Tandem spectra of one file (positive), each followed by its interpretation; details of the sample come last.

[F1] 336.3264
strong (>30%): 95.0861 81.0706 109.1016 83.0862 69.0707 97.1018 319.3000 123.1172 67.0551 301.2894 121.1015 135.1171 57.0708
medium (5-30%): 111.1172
The ion is C22H42NO+. Retention time: 3.2 min. CE 27.5.
Annotated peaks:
- m/z 57.0708 C4H9+
- m/z 67.0551 C5H7+
- m/z 69.0707 C5H9+
- m/z 81.0706 C6H9+
- m/z 83.0862 C6H11+
- m/z 95.0861 C7H11+
- m/z 97.1018 C7H13+
- m/z 109.1016 C8H13+
- m/z 111.1172 C8H15+
- m/z 121.1015 C9H13+
- m/z 123.1172 C9H15+
- m/z 135.1171 C10H15+
- m/z 301.2894 C22H37+ (loss of H2O + NH3)
- m/z 319.3000 C22H39O+ (loss of NH3)

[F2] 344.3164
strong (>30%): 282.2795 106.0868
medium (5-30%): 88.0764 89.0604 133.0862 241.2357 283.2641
Likely formula C20H41NO3 ([M+H]+, ion C20H42NO3+). Class: Fatty Acyls. Retention time: 4.0 min. CE 27.5.
Chance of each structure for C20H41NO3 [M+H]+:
- 0.47 N-[2-(2-hydroxyethoxy)ethyl]hexadecanamide, CCCCCCCCCCCCCCCC(=O)NCCOCCO
- 0.53 not listed
Annotated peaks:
- m/z 88.0764 C4H10NO+
- m/z 106.0868 C4H12NO2+
- m/z 282.2795 C18H36NO+ (loss of C2H6O2)
- m/z 283.2641 C18H35O2+ (loss of C2H7NO)

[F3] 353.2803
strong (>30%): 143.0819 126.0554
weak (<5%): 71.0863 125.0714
The ion is C20H37N2O3+. Retention time: 2.7 min. CE 27.5.
Annotated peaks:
- m/z 71.0863 C5H11+
- m/z 125.0714 C6H9N2O+
- m/z 126.0554 C6H8NO2+
- m/z 143.0819 C6H11N2O2+

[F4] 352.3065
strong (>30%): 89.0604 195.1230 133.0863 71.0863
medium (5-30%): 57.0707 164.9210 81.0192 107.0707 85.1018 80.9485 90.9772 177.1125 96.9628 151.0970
Likely formula C18H38O5 ([M+NH4]+, ion C18H42NO5+). Class: Organooxygen compounds. Retention time: 2.1 min. CE 27.5.
Chance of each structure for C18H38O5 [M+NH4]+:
- 0.45 2-[2-[2-(2-decoxyethoxy)ethoxy]ethoxy]ethanol, CCCCCCCCCCOCCOCCOCCOCCO
- 0.14 2-[2-[2-(2-decan-2-yloxyethoxy)ethoxy]ethoxy]ethanol, CCCCCCCCC(C)OCCOCCOCCOCCO
- 0.41 not listed
Annotated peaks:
- m/z 57.0707 C4H9+
- m/z 71.0863 C5H11+
- m/z 81.0192 CH5O4+
- m/z 85.1018 C6H13+
- m/z 107.0707 C4H11O3+
- m/z 151.0970 C6H15O4+
- m/z 195.1230 C8H19O5+

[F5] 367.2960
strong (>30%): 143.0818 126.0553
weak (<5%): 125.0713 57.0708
The ion is C21H39N2O3+. Retention time: 3.3 min. CE 27.5.
Annotated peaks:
- m/z 57.0708 C4H9+
- m/z 125.0713 C6H9N2O+
- m/z 126.0553 C6H8NO2+
- m/z 143.0818 C6H11N2O2+

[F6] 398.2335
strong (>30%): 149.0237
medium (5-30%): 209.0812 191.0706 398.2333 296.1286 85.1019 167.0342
The ion is C24H32NO4+. Class: Benzene and substituted derivatives. Retention time: 2.6 min. CE 27.5.
Annotated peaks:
- m/z 85.1019 C6H13+
- m/z 149.0237 C8H5O3+
- m/z 167.0342 C8H7O4+
- m/z 191.0706 C11H11O3+
- m/z 209.0812 C11H13O4+
- m/z 296.1286 C18H18NO3+
- m/z 398.2333 precursor

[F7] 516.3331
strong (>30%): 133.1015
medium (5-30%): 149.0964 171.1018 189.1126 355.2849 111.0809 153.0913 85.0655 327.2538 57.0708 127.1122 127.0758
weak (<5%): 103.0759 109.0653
Ion formula probably C30H46NO6+. Retention time: 3.2 min. CE 27.5.
Annotated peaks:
- m/z 57.0708 C4H9+
- m/z 85.0655 C5H9O+
- m/z 103.0759 C5H11O2+
- m/z 109.0653 C7H9O+
- m/z 111.0809 C7H11O+
- m/z 127.0758 C7H11O2+
- m/z 127.1122 C8H15O+
- m/z 133.1015 C10H13+
- m/z 149.0964 C10H13O+
- m/z 153.0913 C9H13O2+
- m/z 171.1018 C9H15O3+
- m/z 189.1126 C9H17O4+
- m/z 327.2538 C19H35O4+
- m/z 355.2849 C21H39O4+

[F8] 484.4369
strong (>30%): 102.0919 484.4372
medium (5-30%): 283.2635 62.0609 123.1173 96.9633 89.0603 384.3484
The ion is C29H58NO4+. Class: Fatty Acyls. Retention time: 3.7 min. CE 27.5.
Annotated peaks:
- m/z 62.0609 C2H8NO+
- m/z 102.0919 C5H12NO+
- m/z 123.1173 C9H15+
- m/z 283.2635 C18H35O2+
- m/z 384.3484 C23H46NO3+
- m/z 484.4372 precursor

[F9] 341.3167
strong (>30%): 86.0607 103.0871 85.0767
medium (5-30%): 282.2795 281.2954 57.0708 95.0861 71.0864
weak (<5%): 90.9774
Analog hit: Ornithine-C16:0 | CCCCCCCCCCCCCCCC(=O)NC(CCCN)C(=O)O | [M+H]+ | delta -30.0106 | -CH2O. So [M+H]+ of C20H40N2O2. The formula is firmer than the structure. Retention time: 4.0 min. CE 27.5.
Annotated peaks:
- m/z 85.0767 C4H9N2+
- m/z 86.0607 C4H8NO+
- m/z 95.0861 C7H11+
- m/z 103.0871 C4H11N2O+

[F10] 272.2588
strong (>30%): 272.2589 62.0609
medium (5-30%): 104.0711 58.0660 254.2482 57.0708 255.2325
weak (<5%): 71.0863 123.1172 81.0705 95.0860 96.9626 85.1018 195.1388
Lipid: NAE 14:0 (C16H33NO2, [M+H]+). Retention time: 2.8 min. CE 27.5.
Annotated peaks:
- m/z 57.0708 C4H9+
- m/z 58.0660 C3H8N+
- m/z 62.0609 C2H8NO+
- m/z 71.0863 C5H11+
- m/z 81.0705 C6H9+
- m/z 85.1018 C6H13+
- m/z 95.0860 C7H11+
- m/z 104.0711 C4H10NO2+
- m/z 123.1172 C9H15+
- m/z 254.2482 C16H32NO+ (loss of H2O)
- m/z 255.2325 C16H31O2+ (loss of NH3)
- m/z 272.2589 precursor

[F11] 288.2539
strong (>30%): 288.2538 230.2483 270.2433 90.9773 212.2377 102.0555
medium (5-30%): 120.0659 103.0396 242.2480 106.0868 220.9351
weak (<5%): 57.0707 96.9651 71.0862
Likely formula C16H33NO3 ([M+H]+, ion C16H34NO3+). Retention time: 2.2 min. CE 27.5.
Annotated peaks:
- m/z 57.0707 C4H9+
- m/z 71.0862 C5H11+
- m/z 102.0555 C4H8NO2+
- m/z 103.0396 C4H7O3+
- m/z 106.0868 C4H12NO2+
- m/z 120.0659 C4H10NO3+
- m/z 212.2377 C14H30N+ (loss of C2H4O3)
- m/z 230.2483 C14H32NO+ (loss of C2H2O2)
- m/z 242.2480 C15H32NO+ (loss of CH2O2)
- m/z 270.2433 C16H32NO2+ (loss of H2O)
- m/z 288.2538 precursor

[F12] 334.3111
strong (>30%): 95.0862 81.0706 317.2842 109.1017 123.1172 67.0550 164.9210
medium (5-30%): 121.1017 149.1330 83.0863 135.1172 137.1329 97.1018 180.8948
The ion is C22H40NO+. Retention time: 2.7 min. CE 27.5.
Annotated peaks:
- m/z 67.0550 C5H7+
- m/z 81.0706 C6H9+
- m/z 83.0863 C6H11+
- m/z 95.0862 C7H11+
- m/z 97.1018 C7H13+
- m/z 109.1017 C8H13+
- m/z 121.1017 C9H13+
- m/z 123.1172 C9H15+
- m/z 135.1172 C10H15+
- m/z 137.1329 C10H17+
- m/z 149.1330 C11H17+

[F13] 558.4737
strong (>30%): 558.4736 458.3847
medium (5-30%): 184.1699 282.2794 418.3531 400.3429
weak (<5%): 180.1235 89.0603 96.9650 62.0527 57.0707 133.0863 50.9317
The ion is C32H64NO6+. Retention time: 3.2 min. CE 27.5.
Annotated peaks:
- m/z 57.0707 C4H9+
- m/z 180.1235 C7H18NO4+
- m/z 184.1699 C11H22NO+
- m/z 282.2794 C18H36NO+
- m/z 400.3429 C23H46NO4+
- m/z 458.3847 C26H52NO5+
- m/z 558.4736 precursor

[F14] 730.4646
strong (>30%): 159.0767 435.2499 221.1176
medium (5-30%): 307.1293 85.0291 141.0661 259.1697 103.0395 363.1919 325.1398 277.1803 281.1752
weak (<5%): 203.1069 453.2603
Likely formula C40H60N2O9 ([M+NH4]+, ion C40H64N3O9+). Class: Carboxylic acids and derivatives. Retention time: 2.9 min. CE 27.5.
Chance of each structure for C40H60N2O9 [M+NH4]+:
- 0.14 CC(C)(C)c1cc(CCC(=O)OCCNC(=O)C(=O)NCCOC(=O)CCc2cc(C(C)(C)C)c(O)c(C(C)(C)CO)c2)cc(C(C)(C)C)c1O (in silico)
- 0.86 not listed
Annotated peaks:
- m/z 85.0291 C4H5O2+
- m/z 103.0395 C4H7O3+
- m/z 141.0661 C6H9N2O2+
- m/z 159.0767 C6H11N2O3+
- m/z 203.1069 C13H15O2+
- m/z 221.1176 C13H17O3+
- m/z 259.1697 C17H23O2+
- m/z 277.1803 C17H25O3+
- m/z 281.1752 C16H25O4+
- m/z 307.1293 C15H19N2O5+
- m/z 435.2499 C23H35N2O6+
- m/z 453.2603 C23H37N2O7+

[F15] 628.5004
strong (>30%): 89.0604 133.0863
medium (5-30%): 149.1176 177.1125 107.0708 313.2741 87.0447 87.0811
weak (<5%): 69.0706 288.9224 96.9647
Likely formula C32H66O10 ([M+NH4]+, ion C32H70NO10+). Class: Organooxygen compounds. Retention time: 3.7 min. CE 27.5.
Chance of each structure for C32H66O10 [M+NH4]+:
- 0.46 CCCCCCCCCCCCCCOCCOCCOCCOCCOCCOCCOCCOCCOCCO
- 0.54 not listed
Annotated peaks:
- m/z 69.0706 C5H9+
- m/z 87.0447 C4H7O2+
- m/z 87.0811 C5H11O+
- m/z 89.0604 C4H9O2+
- m/z 107.0708 C4H11O3+
- m/z 133.0863 C6H13O3+
- m/z 149.1176 C7H17O3+
- m/z 177.1125 C8H17O4+
- m/z 313.2741 C19H37O3+

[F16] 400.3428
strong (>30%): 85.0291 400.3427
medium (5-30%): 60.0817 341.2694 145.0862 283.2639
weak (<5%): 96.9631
The ion is C23H46NO4+. Class: Fatty Acyls. Retention time: 2.9 min. CE 27.5.
Annotated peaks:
- m/z 60.0817 C3H10N+
- m/z 85.0291 C4H5O2+
- m/z 145.0862 C7H13O3+
- m/z 283.2639 C18H35O2+
- m/z 341.2694 C20H37O4+ (loss of C3H9N)
- m/z 400.3427 precursor

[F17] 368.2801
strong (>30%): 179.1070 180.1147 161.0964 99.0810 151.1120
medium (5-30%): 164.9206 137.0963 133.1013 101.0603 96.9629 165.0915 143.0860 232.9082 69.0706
Ion formula probably C21H38NO4+. Retention time: 2.5 min. CE 27.5.
Annotated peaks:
- m/z 69.0706 C5H9+
- m/z 99.0810 C6H11O+
- m/z 101.0603 C5H9O2+
- m/z 133.1013 C10H13+
- m/z 137.0963 C9H13O+
- m/z 143.0860 C11H11+
- m/z 151.1120 C10H15O+
- m/z 161.0964 C11H13O+
- m/z 165.0915 C10H13O2+
- m/z 179.1070 C11H15O2+
- m/z 180.1147 C11H16O2+•

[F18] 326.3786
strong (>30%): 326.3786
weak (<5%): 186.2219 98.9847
Didecyl-dimethylammonium, CCCCCCCCCC[N+](C)(C)CCCCCCCCCC or a close isomer (C22H48N, [M]+). Class: Organonitrogen compounds. Retention time: 2.5 min. CE 27.5.
Chance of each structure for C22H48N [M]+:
- 0.94 Didecyl-dimethylammonium, CCCCCCCCCC[N+](C)(C)CCCCCCCCCC
- 0.06 not listed
Annotated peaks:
- m/z 186.2219 C12H28N+
- m/z 326.3786 precursor

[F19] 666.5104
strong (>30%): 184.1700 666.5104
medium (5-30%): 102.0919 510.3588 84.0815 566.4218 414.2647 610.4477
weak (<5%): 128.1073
Ion formula probably C42H68NO5+. Retention time: 2.3 min. CE 27.5.
Annotated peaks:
- m/z 84.0815 C5H10N+
- m/z 102.0919 C5H12NO+
- m/z 128.1073 C7H14NO+
- m/z 184.1700 C11H22NO+
- m/z 414.2647 C25H36NO4+
- m/z 510.3588 C32H48NO4+
- m/z 566.4218 C36H56NO4+
- m/z 610.4477 C38H60NO5+ (loss of C4H8)
- m/z 666.5104 precursor

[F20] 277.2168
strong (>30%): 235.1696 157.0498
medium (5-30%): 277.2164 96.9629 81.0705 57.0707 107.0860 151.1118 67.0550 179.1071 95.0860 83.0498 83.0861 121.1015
The ion is C18H29O2+. Retention time: 2.1 min. CE 27.5.
Annotated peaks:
- m/z 57.0707 C4H9+
- m/z 67.0550 C5H7+
- m/z 81.0705 C6H9+
- m/z 83.0498 C5H7O+
- m/z 83.0861 C6H11+
- m/z 95.0860 C7H11+
- m/z 107.0860 C8H11+
- m/z 121.1015 C9H13+
- m/z 151.1118 C10H15O+
- m/z 179.1071 C11H15O2+ (loss of C7H14)
- m/z 235.1696 C15H23O2+ (loss of C3H6)
- m/z 277.2164 precursor

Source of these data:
Sample origin: Homo sapiens
Mass spectrometer: Thermo Q Exactive Orbitrap
Extract: acetonitrile phase (polar lipids)
Clinical group: healthy
Material: adipose tissue
This injection: chromatography: Reversed phase; Thermo Accucore C18 (150 x 2.1mm,2.6um); extraction phase: ACN; sample source: Abdominal WAT
Project: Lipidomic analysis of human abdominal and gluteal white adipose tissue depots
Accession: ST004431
